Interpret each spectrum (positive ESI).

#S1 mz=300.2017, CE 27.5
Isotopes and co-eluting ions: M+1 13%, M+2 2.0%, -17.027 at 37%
weak (<10%): [239.1493 [C10H23O6+ (piece *OCCOCCOCCOCCOCCO)],195.1231 [C8H19O5+ (piece *OCCOCCOCCOCCO)],159.0827,151.0968,107.0708 [C4H11O3+ (piece *OCCOCCO)],87.0811,87.0448,69.0707,66.0962]
medium (10-30%): [283.1757 [C12H27O7+],177.1125,149.1176 [C7H17O3+]]
strong (>30%): [133.0863 [C6H13O3+ (piece *CCOCCOCCO)],89.0604 [C4H9O2+ (piece *CCOCCO)]]
Best structure, with high confidence: Hexaethylene glycol, OCCOCCOCCOCCOCCOCCO (C12H26O7, [M+NH4]+). Likely class: Organooxygen compounds. Estimated probability 0.93. Eluted at 44 s.
Candidates for C12H26O7 [M+NH4]+, with the chance of each: Hexaethylene glycol, OCCOCCOCCOCCOCCOCCO 93%; other 7%

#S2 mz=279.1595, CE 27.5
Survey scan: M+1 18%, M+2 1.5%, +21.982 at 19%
weak (<10%): [219.0572,167.0342 [C8H7O4+],164.9207,101.0603 [C5H9O2+],97.0063,90.9772,87.0447]
medium (10-30%): [209.0812 [C11H13O4+],191.0707 [C11H11O3+],80.9486,57.0708 [C4H9+]]
strong (>30%): [149.0237 [C8H5O3+]]
Ion C16H23O4+, likely [M+H]+ of C16H22O4; structure open. Likely class: Benzene and substituted derivatives. Estimated probability 0.94. Eluted at 22 s.
Candidates for C16H22O4 [M+H]+, with the chance of each: 2-O-pentan-2-yl 1-O-propyl benzene-1,2-dicarboxylate, CCCOC(=O)c1ccccc1C(=O)OC(C)CCC 5%; Dibutyl phthalate, CCCCOC(=O)c1ccccc1C(=O)OCCCC 4%; Diisobutyl phthalate, CC(C)COC(=O)c1ccccc1C(=O)OCC(C)C 3%; other 88%

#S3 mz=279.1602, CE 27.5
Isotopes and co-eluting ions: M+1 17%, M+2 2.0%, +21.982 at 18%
weak (<10%): [219.0572,167.0345 [C8H7O4+],164.9209,101.0601 [C5H9O2+],90.9775,87.0447]
medium (10-30%): [209.0814 [C11H13O4+],191.0706 [C11H11O3+],80.9486,57.0708 [C4H9+]]
strong (>30%): [149.0237 [C8H5O3+]]
Ion C16H23O4+, likely [M+H]+ of C16H22O4; structure open. Likely class: Benzene and substituted derivatives. Estimated probability 0.94. Eluted at 1 s.
Candidates for C16H22O4 [M+H]+, with the chance of each: 2-O-pentan-2-yl 1-O-propyl benzene-1,2-dicarboxylate, CCCOC(=O)c1ccccc1C(=O)OC(C)CCC 6%; Dibutyl phthalate, CCCCOC(=O)c1ccccc1C(=O)OCCCC 4%; Diisobutyl phthalate, CC(C)COC(=O)c1ccccc1C(=O)OCC(C)C 3%; other 87%

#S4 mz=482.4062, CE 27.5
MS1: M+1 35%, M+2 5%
weak (<10%): [316.6667,295.1949]
medium (10-30%): [338.0357,288.9235,283.1762 [C12H27O7+],220.9349,177.1124,164.9215,149.1179 [C7H17O3+],97.0089,97.0056,90.9772,80.9486]
strong (>30%): [133.0863,89.0604]
Ion C25H56NO7+, likely [M+NH4]+ of C25H52O7; structure open. Likely class: Organooxygen compounds. Estimated probability 0.90. Eluted at 28 s.
Candidates for C25H52O7 [M+NH4]+, with the chance of each: CCCCCCCCCCCCCOCCOCCOCCOCCOCCOCCO 33%; CCCCCCCCCCCC(C)OCCOCCOCCOCCOCCOCCO (in silico) 4%; other 63%

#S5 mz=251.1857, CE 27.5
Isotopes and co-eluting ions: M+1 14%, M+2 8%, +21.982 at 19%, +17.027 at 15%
weak (<10%): [233.1904,233.1540,233.0368,195.1152,177.1282,175.0162,159.0421,153.0701,149.0239,100.0762,97.0083,97.0055,89.0604 [C4H9O2+],83.0863 [C6H11+],77.0603,75.0449 [C3H7O2+],61.0656 [C3H9O+],57.0343 [C3H5O+]]
medium (10-30%): [117.0914 [C6H13O2+],98.9848]
strong (>30%): [101.0967 [C6H13O+],59.0500 [C3H7O+]]
Ion C12H27O5+, likely [M+H]+ of C12H26O5; structure open. Likely class: Organooxygen compounds. Estimated probability 0.97. Eluted at 23 s.
Candidates for C12H26O5 [M+H]+, with the chance of each: Tetrapropylene glycol, CC(O)COC(C)COC(C)COC(C)CO 31%; 1-[2-[2-(2-hydroxypropoxy)propoxy]propoxy]propan-2-ol, CC(O)COCC(C)OCC(C)OCC(C)O 6%; 3-[3-[3-(3-hydroxypropoxy)propoxy]propoxy]propan-1-ol, OCCCOCCCOCCCOCCCO 5%; CC(O)COC(C)COCC(C)OCC(C)O 3%; other 55%

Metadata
Organism: Homo sapiens
Acquired on: Thermo Q Exactive Orbitrap
Treatment: adipogenic differentiation cocktail
Method: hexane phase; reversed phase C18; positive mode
Strain: TERT-hWA
Time: day 6
Extract: hexane phase
Material: Adipocyte spheroids
Title: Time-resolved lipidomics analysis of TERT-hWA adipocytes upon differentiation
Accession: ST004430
